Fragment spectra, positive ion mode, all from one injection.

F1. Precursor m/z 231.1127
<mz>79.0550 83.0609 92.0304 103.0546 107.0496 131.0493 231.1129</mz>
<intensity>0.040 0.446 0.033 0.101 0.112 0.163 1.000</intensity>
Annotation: Ion C13H15N2O2+, likely [M+H]+ of C13H14N2O2; structure open. Confidence 0.80. Eluted at 366 s.
Ranked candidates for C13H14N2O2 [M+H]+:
  41% 2-(4-methylimidazol-1-yl)-3-phenylpropanoic acid, Cc1cn(C(Cc2ccccc2)C(=O)O)cn1
  11% 2-(5-methylimidazol-1-yl)-3-phenylpropanoic acid, Cc1cncn1C(Cc1ccccc1)C(=O)O
  7% 2-(2-methylimidazol-1-yl)-3-phenylpropanoic acid, Cc1nccn1C(Cc1ccccc1)C(=O)O
  41% something else

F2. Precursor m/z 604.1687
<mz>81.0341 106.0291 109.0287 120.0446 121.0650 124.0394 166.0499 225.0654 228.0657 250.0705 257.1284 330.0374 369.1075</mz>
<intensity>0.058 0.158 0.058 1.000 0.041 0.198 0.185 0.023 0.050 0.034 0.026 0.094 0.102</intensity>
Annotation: Peaks explained: 166.0499 C8H8NO3+, 124.0394 C6H6NO2+, 120.0446 C7H6NO+, 106.0291 C6H4NO+. Ion C27H31N3O11P+, likely [M+H]+ of C27H30N3O11P; structure open. Likely class: Benzene and substituted derivatives. Confidence 0.98. Eluted at 393 s.
Ranked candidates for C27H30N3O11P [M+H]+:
  9% NCCc1ccc(OC2OC(COC(=O)c3ccccc3N)C(O)C(OP(=O)(O)O)C2OC(=O)c2cccnc2)cc1
  5% NCCc1ccc(OC2OC(COC(=O)c3cccnc3)C(O)C(OP(=O)(O)O)C2OC(=O)c2ccccc2N)cc1 (in silico)
  86% something else

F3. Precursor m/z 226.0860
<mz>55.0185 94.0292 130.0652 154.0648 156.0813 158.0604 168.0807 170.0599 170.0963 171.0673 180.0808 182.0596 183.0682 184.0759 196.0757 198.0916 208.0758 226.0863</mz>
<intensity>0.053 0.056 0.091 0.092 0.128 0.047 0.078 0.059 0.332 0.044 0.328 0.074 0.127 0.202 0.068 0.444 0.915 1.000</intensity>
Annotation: Fragments: 208.0758 C14H10NO+, 198.0916 C13H12NO+, 170.0963 C12H12N+. The ion is C14H12NO2+. Likely class: Indoles and derivatives. Confidence 1.00. Eluted at 392 s.

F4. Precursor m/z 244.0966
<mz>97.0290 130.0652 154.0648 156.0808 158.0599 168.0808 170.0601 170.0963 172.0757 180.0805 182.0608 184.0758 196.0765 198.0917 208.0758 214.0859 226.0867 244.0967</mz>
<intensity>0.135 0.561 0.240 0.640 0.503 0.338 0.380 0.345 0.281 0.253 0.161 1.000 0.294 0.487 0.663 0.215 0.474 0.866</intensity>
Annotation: Formula only (level 4): ion C14H14NO3+; adduct uncertain. Eluted at 392 s.

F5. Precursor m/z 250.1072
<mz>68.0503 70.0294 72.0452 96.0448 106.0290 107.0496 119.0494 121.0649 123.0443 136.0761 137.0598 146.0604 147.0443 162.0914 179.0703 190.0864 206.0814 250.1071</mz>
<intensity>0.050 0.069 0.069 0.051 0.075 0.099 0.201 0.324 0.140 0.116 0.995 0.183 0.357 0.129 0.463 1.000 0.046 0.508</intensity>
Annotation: The ion is C13H16NO4+. Likely class: Carboxylic acids and derivatives. Confidence 0.99. Eluted at 414 s.
Ranked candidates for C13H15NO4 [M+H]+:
  21% COC(=O)C(Cc1ccc(O)cc1)NC=CC=O
  79% something else

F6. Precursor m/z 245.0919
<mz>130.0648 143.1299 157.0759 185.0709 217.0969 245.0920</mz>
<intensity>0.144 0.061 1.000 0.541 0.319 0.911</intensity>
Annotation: Assigned ions: 185.0709 C11H9N2O+, 157.0759 C10H9N2+. Ion C13H13N2O3+, likely [M+H]+ of C13H12N2O3; structure open. Confidence 0.92. Eluted at 378 s.
Ranked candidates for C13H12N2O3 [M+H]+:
  24% methyl (Z)-2-formamido-3-(1H-indol-3-yl)prop-2-enoate, COC(=O)C(=Cc1c[nH]c2ccccc12)NC=O
  7% COC(=O)C1CCC(=O)N1c1ccc(C#N)cc1
  69% something else

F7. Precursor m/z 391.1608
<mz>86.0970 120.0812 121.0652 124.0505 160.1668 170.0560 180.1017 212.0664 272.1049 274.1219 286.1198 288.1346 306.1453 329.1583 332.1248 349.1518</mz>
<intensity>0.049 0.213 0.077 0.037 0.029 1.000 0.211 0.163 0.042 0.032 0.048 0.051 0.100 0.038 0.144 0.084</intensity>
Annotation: Ion C18H23N4O6+, likely [M+H]+ of C18H22N4O6; structure open. Likely class: Carboxylic acids and derivatives. Confidence 0.95. Eluted at 407 s.

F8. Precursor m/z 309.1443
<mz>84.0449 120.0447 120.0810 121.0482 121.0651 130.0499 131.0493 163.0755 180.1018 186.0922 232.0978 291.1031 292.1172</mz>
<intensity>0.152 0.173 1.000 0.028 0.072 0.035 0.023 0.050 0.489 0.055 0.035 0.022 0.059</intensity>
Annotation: Ion C15H21N2O5+, likely [M+H]+ of C15H20N2O5; structure open. Likely class: Carboxylic acids and derivatives. Confidence 0.99. Eluted at 410 s.
Ranked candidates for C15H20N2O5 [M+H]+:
  23% COC(=O)C(Cc1ccccc1)NC(=O)CCC(N)C(=O)O (in silico)
  77% something else

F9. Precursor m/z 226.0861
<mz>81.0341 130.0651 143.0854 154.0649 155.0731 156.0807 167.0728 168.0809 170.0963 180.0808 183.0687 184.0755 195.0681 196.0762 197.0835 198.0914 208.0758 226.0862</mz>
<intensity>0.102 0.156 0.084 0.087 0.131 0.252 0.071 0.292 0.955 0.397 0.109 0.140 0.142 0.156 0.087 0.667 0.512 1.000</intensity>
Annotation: The ion is C14H12NO2+. Likely class: Indoles and derivatives. Confidence 1.00. Eluted at 366 s.

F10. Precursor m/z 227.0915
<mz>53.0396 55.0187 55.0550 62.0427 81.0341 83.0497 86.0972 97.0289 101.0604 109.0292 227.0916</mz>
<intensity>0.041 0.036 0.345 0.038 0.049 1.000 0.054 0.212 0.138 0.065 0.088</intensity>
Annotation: Fragment formulas: 83.0497 C5H7O+, 55.0550 C4H7+. The ion is C11H15O5+. Confidence 1.00. Eluted at 413 s.

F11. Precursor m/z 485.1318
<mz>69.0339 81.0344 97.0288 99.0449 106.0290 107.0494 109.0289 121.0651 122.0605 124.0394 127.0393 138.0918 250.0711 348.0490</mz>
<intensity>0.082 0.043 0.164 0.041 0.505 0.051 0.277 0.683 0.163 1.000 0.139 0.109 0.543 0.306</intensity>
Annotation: Ion C20H26N2O10P+, likely [M+H]+ of C20H25N2O10P; structure open. Confidence 0.97. Eluted at 371 s.
Ranked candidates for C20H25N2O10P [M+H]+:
  23% NCCc1ccc(OC2OC(CO)C(O)C(OP(=O)(O)O)C2OC(=O)c2cccnc2)cc1
  9% NCCc1ccc(OC2OC(COC(=O)c3cccnc3)C(O)C(OP(=O)(O)O)C2O)cc1 (in silico)
  68% something else

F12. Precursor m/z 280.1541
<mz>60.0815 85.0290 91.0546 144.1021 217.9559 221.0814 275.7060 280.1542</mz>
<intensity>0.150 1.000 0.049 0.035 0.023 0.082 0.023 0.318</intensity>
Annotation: [M]+, C15H22NO4, OC(=O)CC(C[N+](C)(C)C)OC(=O)Cc1ccccc1, Phenylacetyl-carnitine [level 2]. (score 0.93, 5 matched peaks). Eluted at 381 s.

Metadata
Organism: Caenorhabditis elegans
Mass spectrometer: Q Exactive HF
Sample metadata: material: worm body (endo-metabolome); method: MS2 acquisition: inc1; genotype: wild type (N2)
Data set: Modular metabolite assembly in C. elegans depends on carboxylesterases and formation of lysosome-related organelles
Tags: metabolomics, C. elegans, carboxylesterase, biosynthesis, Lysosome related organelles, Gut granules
